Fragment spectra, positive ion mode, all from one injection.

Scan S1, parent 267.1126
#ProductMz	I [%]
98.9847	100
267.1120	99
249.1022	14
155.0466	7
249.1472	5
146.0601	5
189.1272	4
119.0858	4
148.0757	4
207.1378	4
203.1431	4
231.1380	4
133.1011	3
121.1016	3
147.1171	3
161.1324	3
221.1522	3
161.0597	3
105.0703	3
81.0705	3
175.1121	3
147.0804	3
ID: Unknown. Retention time: 10.2 min.

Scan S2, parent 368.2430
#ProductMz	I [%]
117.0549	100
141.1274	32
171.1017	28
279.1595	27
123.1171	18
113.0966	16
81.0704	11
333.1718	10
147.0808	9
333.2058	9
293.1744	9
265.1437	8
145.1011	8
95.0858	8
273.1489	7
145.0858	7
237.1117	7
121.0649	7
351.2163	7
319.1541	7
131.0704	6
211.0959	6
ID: Composition C20H34NO5+; not identified further. Retention time: 10.3 min.
Fragment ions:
- 351.2163: C20H31O5+ (loss of NH3)
- 333.2058: C20H29O4+ (loss of H2O + NH3)
- 279.1595: C16H23O4+ (loss of C4H11NO)
- 273.1489: C17H21O3+ (loss of C3H13NO2)
- 265.1437: C15H21O4+
- 237.1117: C13H17O4+
- 171.1017: C9H15O3+
- 147.0808: C10H11O+
- 145.1011: C11H13+
- 145.0858: C7H13O3+
- 141.1274: C9H17O+
- 131.0704: C6H11O3+
- 123.1171: C9H15+
- 121.0649: C8H9O+
- 117.0549: C5H9O3+
- 113.0966: C7H13O+
- 95.0858: C7H11+
- 81.0704: C6H9+

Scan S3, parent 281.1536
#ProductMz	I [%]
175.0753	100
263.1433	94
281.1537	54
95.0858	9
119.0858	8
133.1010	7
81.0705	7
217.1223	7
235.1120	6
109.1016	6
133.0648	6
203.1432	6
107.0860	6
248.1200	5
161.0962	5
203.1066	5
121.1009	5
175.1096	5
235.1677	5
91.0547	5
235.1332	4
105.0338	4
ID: C19H21O2+; most likely C19H20O2 as [M+H]+. No structure assigned. Retention time: 10.4 min.
Fragment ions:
- 281.1537: C19H21O2+ (precursor)
- 263.1433: C19H19O+ (loss of H2O)
- 235.1120: C17H15O+ (loss of C2H6O)
- 217.1223: C14H17O2+ (loss of C5H4)
- 203.1066: C13H15O2+ (loss of C6H6)
- 175.0753: C11H11O2+
- 161.0962: C11H13O+
- 133.1010: C10H13+
- 133.0648: C9H9O+
- 121.1009: C9H13+
- 119.0858: C9H11+
- 109.1016: C8H13+
- 107.0860: C8H11+
- 105.0338: C7H5O+
- 95.0858: C7H11+
- 91.0547: C7H7+
- 81.0705: C6H9+

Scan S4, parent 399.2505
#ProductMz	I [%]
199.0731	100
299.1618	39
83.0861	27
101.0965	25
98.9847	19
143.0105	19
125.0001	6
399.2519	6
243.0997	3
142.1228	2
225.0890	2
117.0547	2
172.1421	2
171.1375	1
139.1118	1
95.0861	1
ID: Putatively Tri(butoxyethyl)phosphate (C18H39O7P, [M+H]+): CCCCOCCOP(=O)(OCCOCCCC)OCCOCCCC Isomers are not excluded. Retention time: 10.4 min.
Fragment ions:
- 399.2519: C18H40O7P+ (precursor)
- 299.1618: C12H28O6P+ from *OP(=O)(OCCOCCCC)OCCOCCCC
- 243.0997: C8H20O6P+
- 225.0890: C8H18O5P+
- 199.0731: C6H16O5P+
- 143.0105: C2H8O5P+
- 125.0001: C2H6O4P+
- 101.0965: C6H13O+ from *CCOCCCC
- 98.9847: H4O4P+
- 83.0861: C6H11+

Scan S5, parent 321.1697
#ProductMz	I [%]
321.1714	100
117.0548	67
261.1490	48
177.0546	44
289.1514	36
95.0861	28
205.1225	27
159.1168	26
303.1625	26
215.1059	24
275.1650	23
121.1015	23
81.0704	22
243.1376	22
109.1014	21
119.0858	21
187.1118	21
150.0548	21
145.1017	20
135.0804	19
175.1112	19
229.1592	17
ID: Composition C18H25O5+; not identified further. Retention time: 10.4 min.
Fragment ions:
- 321.1714: C18H25O5+ (precursor)
- 275.1650: C17H23O3+ (loss of CH2O2)
- 261.1490: C16H21O3+ (loss of C2H4O2)
- 243.1376: C16H19O2+ (loss of C2H6O3)
- 229.1592: C16H21O+ (loss of C2H4O4)
- 205.1225: C13H17O2+
- 187.1118: C13H15O+
- 177.0546: C10H9O3+
- 175.1112: C12H15O+
- 159.1168: C12H15+
- 145.1017: C11H13+
- 135.0804: C9H11O+
- 121.1015: C9H13+
- 119.0858: C9H11+
- 117.0548: C5H9O3+
- 109.1014: C8H13+
- 95.0861: C7H11+
- 81.0704: C6H9+

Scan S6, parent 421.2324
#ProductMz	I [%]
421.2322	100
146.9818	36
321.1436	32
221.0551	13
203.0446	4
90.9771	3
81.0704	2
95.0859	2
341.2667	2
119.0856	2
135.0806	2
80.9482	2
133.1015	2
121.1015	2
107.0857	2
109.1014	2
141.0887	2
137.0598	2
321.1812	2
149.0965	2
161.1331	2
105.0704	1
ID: C18H39NaO7P+; most likely C18H39O7P as [M+Na]+. No structure assigned. Retention time: 10.5 min.
Possible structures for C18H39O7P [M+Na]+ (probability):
- Tri(butoxyethyl)phosphate, CCCCOCCOP(=O)(OCCOCCCC)OCCOCCCC: 16%
- none of these: 84%
Fragment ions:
- 421.2322: C18H39NaO7P+ (precursor)
- 341.2667: C18H38NaO4+ (loss of HPO3)
- 321.1812: C13H31NaO5P+
- 321.1436: C12H27NaO6P+
- 221.0551: C6H15NaO5P+
- 203.0446: C6H13NaO4P+
- 161.1331: C12H17+
- 149.0965: C10H13O+
- 146.9818: C2H5NaO4P+
- 141.0887: C6H14NaO2+
- 137.0598: C8H9O2+
- 135.0806: C9H11O+
- 133.1015: C10H13+
- 121.1015: C9H13+
- 119.0856: C9H11+
- 109.1014: C8H13+
- 107.0857: C8H11+
- 95.0859: C7H11+
- 81.0704: C6H9+

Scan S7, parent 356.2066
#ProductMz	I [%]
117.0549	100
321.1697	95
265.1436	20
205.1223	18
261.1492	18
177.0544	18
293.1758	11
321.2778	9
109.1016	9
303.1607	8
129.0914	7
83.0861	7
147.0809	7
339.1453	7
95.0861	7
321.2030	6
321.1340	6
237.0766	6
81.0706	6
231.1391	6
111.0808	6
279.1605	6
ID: Composition C18H30NO6+; not identified further. Retention time: 10.7 min.
Fragment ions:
- 321.1697: C18H25O5+ (loss of H2O + NH3)
- 303.1607: C18H23O4+ (loss of 2 H2O + NH3)
- 293.1758: C17H25O4+ (loss of CH5NO2)
- 279.1605: C16H23O4+ (loss of C2H7NO2)
- 265.1436: C15H21O4+ (loss of C3H9NO2)
- 261.1492: C16H21O3+ (loss of C2H9NO3)
- 231.1391: C15H19O2+
- 205.1223: C13H17O2+
- 177.0544: C10H9O3+
- 147.0809: C10H11O+
- 129.0914: C7H13O2+
- 117.0549: C5H9O3+
- 111.0808: C7H11O+
- 109.1016: C8H13+
- 95.0861: C7H11+
- 83.0861: C6H11+
- 81.0706: C6H9+

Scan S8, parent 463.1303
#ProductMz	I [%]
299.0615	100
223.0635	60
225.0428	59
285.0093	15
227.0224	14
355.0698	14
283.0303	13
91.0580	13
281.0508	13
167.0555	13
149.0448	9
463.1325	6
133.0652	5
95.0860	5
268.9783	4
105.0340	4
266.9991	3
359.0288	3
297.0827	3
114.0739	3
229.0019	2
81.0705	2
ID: [M+H-2H2O]+ of C23H25F3N2O5S; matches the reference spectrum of CC1CN(c2ccc(OC(F)(F)F)cc2)CC(C)N1S(=O)(=O)c1cccc2c1CC(C(=O)O)C2. Retention time: 10.9 min.
Fragment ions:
- 463.1325: C23H22F3N2O3S+ (precursor)
- 355.0698: C19H10F3N2O2+
- 299.0615: C16H13NO3S+•
- 297.0827: C20H10FN2+
- 283.0303: C15H9NO3S+•
- 281.0508: C16H11NO2S+•
- 91.0580: C4H11S+

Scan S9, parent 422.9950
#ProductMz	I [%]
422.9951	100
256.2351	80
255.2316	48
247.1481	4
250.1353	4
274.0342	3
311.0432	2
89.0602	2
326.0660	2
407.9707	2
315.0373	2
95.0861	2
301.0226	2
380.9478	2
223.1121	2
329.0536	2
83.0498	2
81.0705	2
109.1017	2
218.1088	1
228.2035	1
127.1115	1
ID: Not annotated. Retention time: 10.9 min.

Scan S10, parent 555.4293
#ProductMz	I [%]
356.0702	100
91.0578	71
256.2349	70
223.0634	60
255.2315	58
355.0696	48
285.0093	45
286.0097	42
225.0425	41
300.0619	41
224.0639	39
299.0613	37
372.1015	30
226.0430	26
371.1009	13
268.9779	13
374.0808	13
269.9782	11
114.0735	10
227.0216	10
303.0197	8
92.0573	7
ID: Not annotated. Retention time: 11.1 min.

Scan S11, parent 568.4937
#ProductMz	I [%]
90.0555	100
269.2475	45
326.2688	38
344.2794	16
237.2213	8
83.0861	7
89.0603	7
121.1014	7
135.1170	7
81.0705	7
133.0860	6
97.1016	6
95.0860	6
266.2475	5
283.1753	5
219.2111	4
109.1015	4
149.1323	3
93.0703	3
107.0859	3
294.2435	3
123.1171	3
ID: Composition C34H66NO5+; not identified further. Retention time: 11.1 min.
Fragment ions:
- 344.2794: C19H38NO4+
- 326.2688: C19H36NO3+
- 269.2475: C17H33O2+
- 237.2213: C16H29O+
- 219.2111: C16H27+
- 135.1170: C10H15+
- 121.1014: C9H13+
- 109.1015: C8H13+
- 97.1016: C7H13+
- 95.0860: C7H11+
- 90.0555: C3H8NO2+
- 83.0861: C6H11+
- 81.0705: C6H9+

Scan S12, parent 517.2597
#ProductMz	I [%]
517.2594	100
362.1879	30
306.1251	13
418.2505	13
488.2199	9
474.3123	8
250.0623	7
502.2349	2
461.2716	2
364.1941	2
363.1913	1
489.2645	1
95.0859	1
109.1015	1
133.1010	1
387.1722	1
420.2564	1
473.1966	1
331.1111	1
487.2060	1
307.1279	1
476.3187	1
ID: No annotation. Retention time: 11.2 min.

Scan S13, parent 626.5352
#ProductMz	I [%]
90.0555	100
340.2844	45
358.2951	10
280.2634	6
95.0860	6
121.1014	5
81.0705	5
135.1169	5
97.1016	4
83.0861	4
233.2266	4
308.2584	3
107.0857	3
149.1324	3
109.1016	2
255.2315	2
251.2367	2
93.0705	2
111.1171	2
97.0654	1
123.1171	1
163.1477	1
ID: Tentative composition C37H72NO6+. Likely class: Carboxylic acids and derivatives. Retention time: 11.2 min.
Fragment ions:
- 358.2951: C20H40NO4+
- 340.2844: C20H38NO3+
- 280.2634: C18H34NO+
- 135.1169: C10H15+
- 121.1014: C9H13+
- 97.1016: C7H13+
- 95.0860: C7H11+
- 90.0555: C3H8NO2+
- 81.0705: C6H9+

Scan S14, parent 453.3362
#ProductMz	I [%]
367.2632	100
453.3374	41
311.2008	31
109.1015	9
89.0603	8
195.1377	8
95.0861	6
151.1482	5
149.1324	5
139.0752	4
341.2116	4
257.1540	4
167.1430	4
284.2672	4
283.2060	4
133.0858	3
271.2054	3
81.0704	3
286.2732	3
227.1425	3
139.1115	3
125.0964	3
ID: Composition C30H45O3+; not identified further. Retention time: 11.3 min.
Fragment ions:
- 453.3374: C30H45O3+ (precursor)
- 367.2632: C25H35O2+ (loss of C5H10O)
- 341.2116: C22H29O3+
- 311.2008: C21H27O2+
- 257.1540: C17H21O2+
- 195.1377: C12H19O2+
- 151.1482: C11H19+
- 149.1324: C11H17+
- 139.0752: C8H11O2+
- 109.1015: C8H13+
- 95.0861: C7H11+

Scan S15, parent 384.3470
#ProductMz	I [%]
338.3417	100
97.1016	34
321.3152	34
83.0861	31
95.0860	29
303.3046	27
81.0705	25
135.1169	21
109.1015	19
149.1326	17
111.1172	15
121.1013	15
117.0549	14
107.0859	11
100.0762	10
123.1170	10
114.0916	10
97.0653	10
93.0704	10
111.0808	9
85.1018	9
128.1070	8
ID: C23H46NO3+; most likely C23H45NO3 as [M+H]+. No structure assigned. Retention time: 11.4 min.
Possible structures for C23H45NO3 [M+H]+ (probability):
- 23-amino-23-oxotricosanoic acid, NC(=O)CCCCCCCCCCCCCCCCCCCCCC(=O)O: 14%
- none of these: 86%
Fragment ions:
- 338.3417: C22H44NO+ (loss of CH2O2)
- 321.3152: C22H41O+ (loss of CH5NO2)
- 303.3046: C22H39+ (loss of CH7NO3)
- 149.1326: C11H17+
- 135.1169: C10H15+
- 128.1070: C7H14NO+
- 123.1170: C9H15+
- 121.1013: C9H13+
- 117.0549: C5H9O3+
- 114.0916: C6H12NO+
- 111.1172: C8H15+
- 111.0808: C7H11O+
- 109.1015: C8H13+
- 107.0859: C8H11+
- 100.0762: C5H10NO+
- 97.1016: C7H13+
- 97.0653: C6H9O+
- 95.0860: C7H11+
- 93.0704: C7H9+
- 85.1018: C6H13+
- 83.0861: C6H11+
- 81.0705: C6H9+

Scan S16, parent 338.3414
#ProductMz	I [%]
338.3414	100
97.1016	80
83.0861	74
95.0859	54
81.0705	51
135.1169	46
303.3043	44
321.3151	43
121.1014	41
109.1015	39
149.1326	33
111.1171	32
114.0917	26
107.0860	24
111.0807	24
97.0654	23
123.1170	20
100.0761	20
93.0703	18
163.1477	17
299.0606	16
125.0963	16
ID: Composition C22H44NO+; not identified further. Likely class: Fatty Acyls. Retention time: 11.4 min.
Fragment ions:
- 338.3414: C22H44NO+ (precursor)
- 321.3151: C22H41O+ (loss of NH3)
- 163.1477: C12H19+
- 149.1326: C11H17+
- 135.1169: C10H15+
- 125.0963: C8H13O+
- 123.1170: C9H15+
- 121.1014: C9H13+
- 114.0917: C6H12NO+
- 111.1171: C8H15+
- 111.0807: C7H11O+
- 109.1015: C8H13+
- 107.0860: C8H11+
- 100.0761: C5H10NO+
- 97.1016: C7H13+
- 97.0654: C6H9O+
- 95.0859: C7H11+
- 93.0703: C7H9+
- 83.0861: C6H11+
- 81.0705: C6H9+

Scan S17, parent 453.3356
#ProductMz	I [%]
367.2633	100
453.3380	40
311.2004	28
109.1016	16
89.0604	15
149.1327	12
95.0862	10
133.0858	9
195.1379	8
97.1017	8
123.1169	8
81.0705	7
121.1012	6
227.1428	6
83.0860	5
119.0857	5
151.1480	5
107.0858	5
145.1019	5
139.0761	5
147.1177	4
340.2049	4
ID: Composition C30H45O3+; not identified further. Retention time: 11.4 min.
Fragment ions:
- 453.3380: C30H45O3+ (precursor)
- 367.2633: C25H35O2+ (loss of C5H10O)
- 311.2004: C21H27O2+
- 227.1428: C16H19O+
- 195.1379: C12H19O2+
- 151.1480: C11H19+
- 149.1327: C11H17+
- 147.1177: C11H15+
- 145.1019: C11H13+
- 139.0761: C8H11O2+
- 123.1169: C9H15+
- 121.1012: C9H13+
- 119.0857: C9H11+
- 109.1016: C8H13+
- 107.0858: C8H11+
- 97.1017: C7H13+
- 95.0862: C7H11+
- 83.0860: C6H11+
- 81.0705: C6H9+

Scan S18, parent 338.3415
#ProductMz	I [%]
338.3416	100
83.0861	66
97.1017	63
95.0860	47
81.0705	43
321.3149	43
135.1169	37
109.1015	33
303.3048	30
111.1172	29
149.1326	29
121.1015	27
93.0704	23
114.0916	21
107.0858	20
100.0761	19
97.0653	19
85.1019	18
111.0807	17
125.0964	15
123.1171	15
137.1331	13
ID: Composition C22H44NO+; not identified further. Retention time: 11.5 min.
Fragment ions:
- 338.3416: C22H44NO+ (precursor)
- 321.3149: C22H41O+ (loss of NH3)
- 303.3048: C22H39+ (loss of H2O + NH3)
- 149.1326: C11H17+
- 137.1331: C10H17+
- 135.1169: C10H15+
- 125.0964: C8H13O+
- 123.1171: C9H15+
- 121.1015: C9H13+
- 114.0916: C6H12NO+
- 111.1172: C8H15+
- 111.0807: C7H11O+
- 109.1015: C8H13+
- 107.0858: C8H11+
- 100.0761: C5H10NO+
- 97.1017: C7H13+
- 97.0653: C6H9O+
- 95.0860: C7H11+
- 93.0704: C7H9+
- 85.1019: C6H13+
- 83.0861: C6H11+
- 81.0705: C6H9+

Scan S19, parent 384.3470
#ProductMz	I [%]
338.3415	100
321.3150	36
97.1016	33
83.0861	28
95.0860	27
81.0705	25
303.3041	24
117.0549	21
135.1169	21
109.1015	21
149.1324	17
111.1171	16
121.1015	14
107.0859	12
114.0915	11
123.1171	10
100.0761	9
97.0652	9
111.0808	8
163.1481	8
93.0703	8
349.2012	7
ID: C23H46NO3+; most likely C23H45NO3 as [M+H]+. No structure assigned. Retention time: 11.5 min.
Possible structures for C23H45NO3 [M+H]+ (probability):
- 23-amino-23-oxotricosanoic acid, NC(=O)CCCCCCCCCCCCCCCCCCCCCC(=O)O: 14%
- none of these: 86%
Fragment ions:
- 338.3415: C22H44NO+ (loss of CH2O2)
- 321.3150: C22H41O+ (loss of CH5NO2)
- 163.1481: C12H19+
- 149.1324: C11H17+
- 135.1169: C10H15+
- 123.1171: C9H15+
- 121.1015: C9H13+
- 117.0549: C5H9O3+
- 114.0915: C6H12NO+
- 111.1171: C8H15+
- 111.0808: C7H11O+
- 109.1015: C8H13+
- 107.0859: C8H11+
- 100.0761: C5H10NO+
- 97.1016: C7H13+
- 97.0652: C6H9O+
- 95.0860: C7H11+
- 93.0703: C7H9+
- 83.0861: C6H11+
- 81.0705: C6H9+

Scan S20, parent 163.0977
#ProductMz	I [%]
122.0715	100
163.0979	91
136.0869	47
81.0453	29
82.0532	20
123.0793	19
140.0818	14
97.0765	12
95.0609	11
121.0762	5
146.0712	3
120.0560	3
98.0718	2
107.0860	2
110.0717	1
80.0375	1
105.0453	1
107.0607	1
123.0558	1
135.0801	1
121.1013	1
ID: Composition C8H11N4+; not identified further. Retention time: 11.7 min.
Fragment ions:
- 163.0979: C8H11N4+ (precursor)
- 136.0869: C7H10N3+ (loss of HCN)
- 123.0793: C6H9N3+•
- 122.0715: C6H8N3+ (loss of C2H3N)
- 121.0762: C7H9N2+ (loss of CH2N2)
- 97.0765: C5H9N2+ (loss of C3H2N2)
- 95.0609: C5H7N2+ (loss of C3H4N2)
- 81.0453: C4H5N2+ (loss of C4H6N2)

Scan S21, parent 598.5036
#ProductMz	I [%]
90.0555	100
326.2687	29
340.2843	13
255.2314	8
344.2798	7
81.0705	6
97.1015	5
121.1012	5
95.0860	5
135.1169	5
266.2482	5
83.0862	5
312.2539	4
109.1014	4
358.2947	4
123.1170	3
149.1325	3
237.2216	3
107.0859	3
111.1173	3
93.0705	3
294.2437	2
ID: Composition C35H68NO6+; not identified further. Retention time: 11.7 min.
Fragment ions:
- 344.2798: C19H38NO4+
- 340.2843: C20H38NO3+
- 326.2687: C19H36NO3+
- 266.2482: C17H32NO+
- 135.1169: C10H15+
- 121.1012: C9H13+
- 97.1015: C7H13+
- 95.0860: C7H11+
- 90.0555: C3H8NO2+
- 83.0862: C6H11+
- 81.0705: C6H9+

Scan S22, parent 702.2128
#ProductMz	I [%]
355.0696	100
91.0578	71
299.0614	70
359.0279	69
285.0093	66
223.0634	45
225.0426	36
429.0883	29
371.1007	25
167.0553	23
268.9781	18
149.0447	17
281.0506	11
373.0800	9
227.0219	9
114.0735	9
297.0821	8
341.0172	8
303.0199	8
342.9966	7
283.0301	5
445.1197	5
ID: Unknown. Retention time: 11.7 min.

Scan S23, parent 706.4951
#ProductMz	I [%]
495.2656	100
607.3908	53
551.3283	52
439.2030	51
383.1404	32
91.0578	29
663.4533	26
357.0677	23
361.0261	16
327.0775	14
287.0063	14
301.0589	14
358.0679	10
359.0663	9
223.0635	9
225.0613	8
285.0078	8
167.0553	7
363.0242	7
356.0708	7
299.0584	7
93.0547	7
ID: No annotation. Retention time: 11.7 min.

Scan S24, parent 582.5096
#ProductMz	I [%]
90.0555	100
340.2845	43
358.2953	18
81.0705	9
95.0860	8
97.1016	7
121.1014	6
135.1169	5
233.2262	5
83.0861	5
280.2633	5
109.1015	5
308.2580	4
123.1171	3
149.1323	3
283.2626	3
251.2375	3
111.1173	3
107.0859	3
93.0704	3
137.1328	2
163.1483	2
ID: C35H68NO5+; most likely C35H67NO5 as [M+H]+. No structure assigned. Retention time: 11.8 min.
Possible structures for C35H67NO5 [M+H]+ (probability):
- COC(=O)CNC(=O)CC(CCCCCCCCCCCC(C)C)OC(=O)CCCCCCCCCCCC(C)C (in silico): 20%
- none of these: 80%
Fragment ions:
- 358.2953: C20H40NO4+
- 340.2845: C20H38NO3+
- 280.2633: C18H34NO+
- 233.2262: C17H29+
- 135.1169: C10H15+
- 121.1014: C9H13+
- 109.1015: C8H13+
- 97.1016: C7H13+
- 95.0860: C7H11+
- 90.0555: C3H8NO2+
- 83.0861: C6H11+
- 81.0705: C6H9+

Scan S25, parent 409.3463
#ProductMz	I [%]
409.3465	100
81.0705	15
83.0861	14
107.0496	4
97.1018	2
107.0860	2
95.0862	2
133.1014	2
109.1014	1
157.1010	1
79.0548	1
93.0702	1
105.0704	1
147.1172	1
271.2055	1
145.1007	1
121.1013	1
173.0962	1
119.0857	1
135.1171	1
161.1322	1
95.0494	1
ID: Composition C29H45O+; not identified further. Retention time: 11.9 min.
Fragment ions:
- 409.3465: C29H45O+ (precursor)
- 271.2055: C19H27O+
- 173.0962: C12H13O+
- 161.1322: C12H17+
- 157.1010: C12H13+
- 147.1172: C11H15+
- 145.1007: C11H13+
- 135.1171: C10H15+
- 133.1014: C10H13+
- 121.1013: C9H13+
- 119.0857: C9H11+
- 109.1014: C8H13+
- 107.0860: C8H11+
- 107.0496: C7H7O+
- 105.0704: C8H9+
- 97.1018: C7H13+
- 95.0862: C7H11+
- 95.0494: C6H7O+
- 93.0702: C7H9+
- 83.0861: C6H11+
- 81.0705: C6H9+
- 79.0548: C6H7+

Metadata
Source given for the study: environmental samples
Instrument: Q Exactive
Preparation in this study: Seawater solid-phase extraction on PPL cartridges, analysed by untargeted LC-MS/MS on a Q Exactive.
Material: coastal sea water DOM
Extract: PPL solid-phase extraction
Project: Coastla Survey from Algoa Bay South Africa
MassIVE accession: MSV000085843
